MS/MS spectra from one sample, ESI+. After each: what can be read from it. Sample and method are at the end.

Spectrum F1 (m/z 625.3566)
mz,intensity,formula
126.091,31,
180.102,69,C10H14NO2+
289.153,28,
301.154,224,C17H21N2O3+
303.168,27,
329.150,64,C18H21N2O4+
343.165,241,C19H23N2O4+
344.172,680,C19H24N2O4+•
468.249,999,C26H34N3O5+
469.254,30,
593.332,140,C33H45N4O6+ (loss of CH4O)
Result: Ion C34H49N4O7+, likely [M+H]+ of C34H48N4O7; structure open. RT 245 s.

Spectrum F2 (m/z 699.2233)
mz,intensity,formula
106.065,999,C7H8N+
160.043,165,C6H10NO2S+
163.086,63,C9H11N2O+
173.071,28,
174.055,88,C10H8NO2+
189.069,29,
191.081,57,C10H11N2O2+
192.048,62,C10H10NOS+
201.066,114,
259.070,62,
279.112,52,
287.085,24,
306.123,41,
333.090,174,
350.116,38,
Result: Ion formula C32H39N6O8S2+; adduct and structure open. RT 245 s.

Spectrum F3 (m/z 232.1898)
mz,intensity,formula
57.070,17,
71.086,21,C5H11+
73.028,32,C3H5O2+
86.096,10,
102.055,179,C4H8NO2+
103.063,18,
105.963,16,
116.071,459,C5H10NO2+
120.065,14,
149.952,15,
167.963,10,
214.180,38,C12H24NO2+ (loss of H2O)
215.188,14,
232.190,999,C12H26NO3+ precursor
Result: Ion formula C12H26NO3+; adduct and structure open. RT 245 s.

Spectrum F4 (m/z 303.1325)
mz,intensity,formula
124.076,37,
180.102,143,C10H14NO2+
229.133,70,C14H17N2O+ (loss of C2H2O3)
243.113,96,C14H15N2O2+ (loss of C2H4O2)
257.128,999,C15H17N2O2+ (loss of CH2O2)
285.123,379,C16H17N2O3+ (loss of H2O)
303.133,48,C16H19N2O4+ precursor
Result: Ion C16H19N2O4+, likely [M+H]+ of C16H18N2O4; structure open. RT 248 s.
Candidates for C16H18N2O4 [M+H]+, with the chance of each: C=CC1=C(C)C(=CC2=C(C)C(CCC(=O)O)C(=O)N2)NC1=O (0.17); none of these (0.83)

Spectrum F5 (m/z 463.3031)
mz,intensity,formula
83.049,38,
109.065,126,C7H9O+
111.044,100,C6H7O2+
121.101,37,
129.055,80,C6H9O3+
145.101,46,C11H13+
147.117,79,C11H15+
159.117,33,
161.132,41,C12H17+
165.091,39,
197.132,31,
211.148,35,
251.179,122,C19H23+
267.175,34,
269.190,423,C19H25O+
285.185,37,
287.200,999,C19H27O2+
299.237,42,C21H31O+
391.263,48,C27H35O2+ (loss of H8O4)
409.273,62,C27H37O3+ (loss of 3 H2O)
427.284,121,C27H39O4+ (loss of 2 H2O)
445.294,151,C27H41O5+ (loss of H2O)
Result: Ion formula C27H43O6+; adduct and structure open. RT 248 s.

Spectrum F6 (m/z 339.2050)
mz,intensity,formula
55.055,55,
83.085,80,
84.081,116,C5H10N+
86.096,386,C5H12N+
91.054,999,C7H7+
112.076,141,C6H10NO+
126.091,138,
162.091,251,C10H12NO+
196.097,29,
231.149,35,
247.144,436,C14H19N2O2+ (loss of C7H8)
339.209,92,C21H27N2O2+ precursor
Result: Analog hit: Denatonium | CC[N+](CC)(CC(=O)Nc1c(C)cccc1C)Cc1ccccc1 | [M]+ | delta +13.9793 | +O -H2. 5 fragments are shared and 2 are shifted. Ion formula C21H27N2O2+. Reads as CH2 oxidized to a carbonyl. The link is tentative. RT 248 s.

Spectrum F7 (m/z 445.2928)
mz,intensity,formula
107.086,71,C8H11+
109.065,147,C7H9O+
111.044,113,C6H7O2+
129.055,116,C6H9O3+
133.101,68,C10H13+
141.091,42,C8H13O2+
145.101,75,C11H13+
147.117,79,C11H15+
157.101,39,
171.117,82,C13H15+
173.132,71,C13H17+
189.128,41,C13H17O+
211.147,76,C16H19+
251.179,207,C19H23+
269.190,999,C19H25O+
287.200,705,C19H27O2+
297.222,42,C21H29O+
320.113,38,
391.262,72,C27H35O2+ (loss of 3 H2O)
409.271,174,
427.284,200,C27H39O4+ (loss of H2O)
445.295,37,C27H41O5+ precursor
Result: Ion formula C27H41O5+; adduct and structure open. Co-elutes with F5, which gives this ion as a fragment: possibly formed in the source. RT 248 s.

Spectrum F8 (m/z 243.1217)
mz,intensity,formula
55.055,21,
57.034,73,C3H5O+
75.044,34,
81.070,34,
107.049,199,C7H7O+
109.065,128,C7H9O+
119.086,22,
137.060,501,C8H9O2+
139.076,28,
149.097,22,
151.113,21,
154.062,999,C8H10O3+•
161.030,28,
165.091,28,
166.062,328,C9H10O3+•
167.070,601,C9H11O3+ (loss of C3H8O2)
168.078,31,
169.086,539,C9H13O3+ (loss of C3H6O2)
179.106,194,C11H15O2+ (loss of CH2O2 + H2O)
181.086,79,C10H13O3+ (loss of C2H6O2)
192.077,22,
195.101,103,C11H15O3+ (loss of CH4O2)
Result: Ion C12H19O5+, likely [M+H]+ of C12H18O5; structure open. RT 250 s.
Candidates for C12H18O5 [M+H]+, with the chance of each: COc1cc(C)cc(OC)c1OCC(O)CO (in silico) (0.12); 3-(2,5-dimethoxy-4-methylphenoxy)propane-1,2-diol, COc1cc(OCC(O)CO)c(OC)cc1C (0.03); none of these (0.85)

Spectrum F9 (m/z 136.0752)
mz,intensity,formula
91.054,83,C7H7+ (loss of CH3NO)
94.065,119,C6H8N+ (loss of C2H2O)
108.081,23,
113.964,47,
118.065,999,C8H8N+ (loss of H2O)
136.076,986,C8H10NO+ precursor
Result: Ion formula C8H10NO+; adduct and structure open. RT 250 s.

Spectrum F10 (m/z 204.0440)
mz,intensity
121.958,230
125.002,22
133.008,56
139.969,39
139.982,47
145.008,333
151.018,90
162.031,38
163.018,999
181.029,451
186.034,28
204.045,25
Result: No annotation. RT 253 s.

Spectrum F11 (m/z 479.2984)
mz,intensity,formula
99.044,58,C5H7O2+
109.065,264,C7H9O+
111.044,50,C6H7O2+
133.101,46,C10H13+
145.101,58,C11H13+
147.117,50,C11H15+
159.117,43,C12H15+
180.102,62,
249.164,65,C19H21+
251.179,71,C19H23+
267.174,179,
269.190,120,C19H25O+
281.225,52,
283.169,145,
285.184,999,C19H25O2+
287.202,130,
303.195,719,C19H27O3+
305.213,53,
319.189,46,C19H27O4+
443.279,128,C27H39O5+ (loss of 2 H2O)
461.290,123,C27H41O6+ (loss of H2O)
479.301,123,C27H43O7+ precursor
Result: Ion formula C27H43O7+; adduct and structure open. RT 254 s.

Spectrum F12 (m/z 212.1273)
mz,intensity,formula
55.055,178,C4H7+
83.085,431,C6H11+
88.952,89,
107.085,133,C8H11+
126.091,999,C7H12NO+ (loss of C4H6O2)
129.934,90,
130.958,113,
131.002,386,
138.128,96,C9H16N+ (loss of C2H2O3)
146.974,176,
147.945,139,
148.969,253,
149.012,685,
152.071,212,C8H10NO2+ (loss of C3H8O)
166.122,242,C10H16NO+ (loss of CH2O2)
167.022,124,
169.990,153,
170.097,85,
171.100,60,
172.028,65,
194.117,412,C11H16NO2+ (loss of H2O)
212.129,325,C11H18NO3+ precursor
Result: Ion formula C11H18NO3+; adduct and structure open. RT 257 s.

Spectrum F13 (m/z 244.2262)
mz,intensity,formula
57.034,6,
57.070,19,C4H9+
60.045,7,C2H6NO+
62.060,9,C2H8NO+
81.070,8,C6H9+
83.085,6,
85.101,97,C6H13+
95.085,25,C7H11+
100.076,5,
109.101,8,C8H13+
113.096,156,C7H13O+
129.054,7,
169.122,77,
170.125,23,
183.174,108,C12H23O+ (loss of C2H7NO)
186.008,5,
203.060,43,
211.259,5,
221.072,24,
226.217,109,C14H28NO+ (loss of H2O)
244.227,999,C14H30NO2+ precursor
Result: Ion C14H30NO2+, likely [M+H]+ of C14H29NO2; structure open. RT 259 s.
Candidates for C14H29NO2 [M+H]+, with the chance of each: CCCCCCC(=O)CCCCCNCCO (in silico) (0.12); none of these (0.88)

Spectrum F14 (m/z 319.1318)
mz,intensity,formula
148.075,114,
166.086,122,
194.081,82,
194.118,48,
245.095,176,C18H13O+ (loss of C3H6O2)
262.120,35,
263.107,819,C18H15O2+ (loss of C3H4O)
265.101,69,C21H13+ (loss of 3 H2O)
271.112,199,C20H15O+ (loss of CH4O2)
273.160,27,
283.112,771,C21H15O+ (loss of 2 H2O)
289.122,38,
301.122,999,C21H17O2+ (loss of H2O)
301.151,47,
319.131,198,C21H19O3+ precursor
Result: Ion formula C21H19O3+; adduct and structure open. RT 260 s.

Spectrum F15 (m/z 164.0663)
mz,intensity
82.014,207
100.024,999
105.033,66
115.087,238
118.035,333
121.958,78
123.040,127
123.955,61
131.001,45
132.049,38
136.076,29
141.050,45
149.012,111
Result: Unassigned. RT 264 s.

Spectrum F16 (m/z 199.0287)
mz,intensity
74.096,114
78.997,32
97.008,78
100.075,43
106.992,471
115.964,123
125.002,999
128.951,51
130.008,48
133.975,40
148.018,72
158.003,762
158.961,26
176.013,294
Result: Unassigned. RT 266 s.

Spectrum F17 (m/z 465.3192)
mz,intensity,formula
107.086,28,
109.065,214,C7H9O+
111.044,23,
129.055,30,
145.101,55,C11H13+
147.117,65,C11H15+
159.117,40,
171.117,22,
253.195,200,C19H25+
269.190,21,
271.205,999,C19H27O+
287.199,36,
289.216,497,C19H29O2+
393.279,39,
411.287,52,
429.298,54,C27H41O4+ (loss of 2 H2O)
447.308,26,
Result: Ion formula C27H45O6+; adduct and structure open. RT 267 s.

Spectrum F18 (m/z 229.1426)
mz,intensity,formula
55.055,64,C4H7+
57.034,93,C3H5O+
67.054,97,C5H7+
69.034,69,C4H5O+
71.049,64,C4H7O+
85.028,140,C4H5O2+
91.054,40,
93.070,181,C7H9+
95.085,815,C7H11+
99.044,40,C5H7O2+
101.060,72,C5H9O2+
109.101,396,C8H13+
113.060,88,C6H9O2+
113.964,56,
115.087,78,
119.085,284,C9H11+
137.096,409,C9H13O+ (loss of C3H8O3)
155.107,999,C9H15O2+ (loss of C3H6O2)
164.984,241,
188.000,93,
209.060,151,
229.143,380,C12H21O4+ precursor
Result: Ion C12H21O4+, likely [M+H]+ of C12H20O4; structure open. RT 270 s.

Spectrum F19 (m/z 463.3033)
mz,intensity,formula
81.070,41,C6H9+
109.065,125,C7H9O+
109.101,77,C8H13+
113.060,71,C6H9O2+
145.101,104,C11H13+
147.116,86,C11H15+
157.101,38,
159.117,76,C12H15+
209.132,40,C16H17+
238.107,73,
251.179,301,C19H23+
267.174,116,
269.190,487,C19H25O+
283.169,41,
285.186,223,C19H25O2+
287.200,999,C19H27O2+
303.195,288,C19H27O3+
305.212,39,
391.263,148,C27H35O2+ (loss of H8O4)
409.274,171,C27H37O3+ (loss of 3 H2O)
427.284,209,C27H39O4+ (loss of 2 H2O)
445.294,93,C27H41O5+ (loss of H2O)
Result: Ion formula C27H43O6+; adduct and structure open. RT 273 s.

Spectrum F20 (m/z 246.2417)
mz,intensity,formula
55.055,52,C4H7+
57.070,34,C4H9+
62.060,248,C2H8NO+
69.070,169,C5H9+
74.060,312,C3H8NO+
83.085,153,C6H11+
88.076,73,
97.101,164,C7H13+
111.117,96,C8H15+
185.153,40,
222.992,52,
223.067,36,
228.232,955,C14H30NO+ (loss of H2O)
246.242,999,C14H32NO2+ precursor
Result: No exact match. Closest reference: N-(10-hydroxy-10-methylundecyl)acetamide, CC(=O)NCCCCCCCCCC(C)(C)O ([M+H]+ 244.2271), shifted by +2.0157 (+H2). 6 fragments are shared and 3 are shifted. Formula C14H31NO2, [M+H]+. Treat the relationship as a lead only. RT 273 s.

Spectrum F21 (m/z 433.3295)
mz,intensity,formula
81.070,330,C6H9+
85.065,423,C5H9O+
95.085,343,C7H11+
99.080,226,C6H11O+
107.085,311,C8H11+
109.101,565,C8H13+
121.101,237,C9H13+
125.096,614,C8H13O+
145.101,253,C11H13+
147.117,236,C11H15+
149.133,191,C11H17+
159.117,213,C12H15+
161.132,217,C12H17+
213.164,464,C16H21+
231.175,377,C16H23O+
269.189,251,
271.205,497,C19H27O+
287.200,223,C19H27O2+
379.300,468,C27H39O+ (loss of 3 H2O)
397.310,999,C27H41O2+ (loss of 2 H2O)
415.322,390,
433.333,495,C27H45O4+ precursor
Result: Ion formula C27H45O4+; adduct and structure open. Likely class: Steroids and steroid derivatives. RT 273 s.

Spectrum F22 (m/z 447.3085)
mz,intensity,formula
85.065,46,C5H9O+
95.085,48,C7H11+
107.085,40,C8H11+
109.101,35,
113.060,56,C6H9O2+
121.101,51,C9H13+
145.101,50,C11H13+
147.117,70,C11H15+
159.117,53,C12H15+
180.102,61,
251.179,101,
253.195,122,C19H25+
269.190,238,C19H25O+
271.205,234,C19H27O+
287.200,999,C19H27O2+
289.216,133,C19H29O2+
303.170,107,
304.174,40,
371.258,62,C24H35O3+ (loss of C3H8O2)
393.279,41,C27H37O2+ (loss of 3 H2O)
411.289,74,C27H39O3+ (loss of 2 H2O)
429.300,128,C27H41O4+ (loss of H2O)
Result: Ion formula C27H43O5+; adduct and structure open. RT 274 s.

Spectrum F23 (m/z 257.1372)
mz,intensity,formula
57.034,49,C3H5O+
75.044,41,C3H7O2+
93.070,53,C7H9+
95.049,89,C6H7O+
105.070,41,C8H9+
121.065,193,C8H9O+
123.080,51,C8H11O+
151.075,582,C9H11O2+
153.054,52,
153.091,62,C9H13O2+
165.091,64,C10H13O2+ (loss of C3H8O3)
166.099,41,
168.078,999,C9H12O3+•
179.106,46,C11H15O2+ (loss of C2H6O3)
180.078,318,C10H12O3+•
181.086,661,C10H13O3+ (loss of C3H8O2)
182.094,31,
183.101,420,C10H15O3+ (loss of C3H6O2)
193.122,180,C12H17O2+ (loss of CH2O2 + H2O)
195.101,84,C11H15O3+ (loss of C2H6O2)
209.117,121,C12H17O3+ (loss of CH4O2)
221.117,51,C13H17O3+ (loss of 2 H2O)
Result: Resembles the [M+H]+ spectrum of Guaifenesin (COc1ccccc1OCC(O)CO, m/z 199.0965); the precursor differs by +C3H6O. 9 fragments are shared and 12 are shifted. Ion C13H21O5+, neutral C13H20O5. The scaffold is a hypothesis. RT 276 s.

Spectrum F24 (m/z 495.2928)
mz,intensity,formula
109.065,89,C7H9O+
145.101,67,C11H13+
159.116,32,
251.179,144,C19H23+
269.190,201,C19H25O+
285.184,37,
287.200,999,C19H27O2+
303.195,35,
305.211,164,C19H29O3+
477.284,24,
Result: Best ion formula, uncertain: C27H43O8+. RT 277 s.

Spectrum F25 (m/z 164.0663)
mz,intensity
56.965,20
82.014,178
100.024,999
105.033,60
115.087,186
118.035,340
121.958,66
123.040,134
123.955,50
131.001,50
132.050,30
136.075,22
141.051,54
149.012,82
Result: No annotation. RT 277 s.

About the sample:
Organism: Ceratotherium simum
Instrument: Q Exactive
Method: LC-MS/MS, Q Exactive, DDA
Material: feces
Extract: 50% methanol
Title: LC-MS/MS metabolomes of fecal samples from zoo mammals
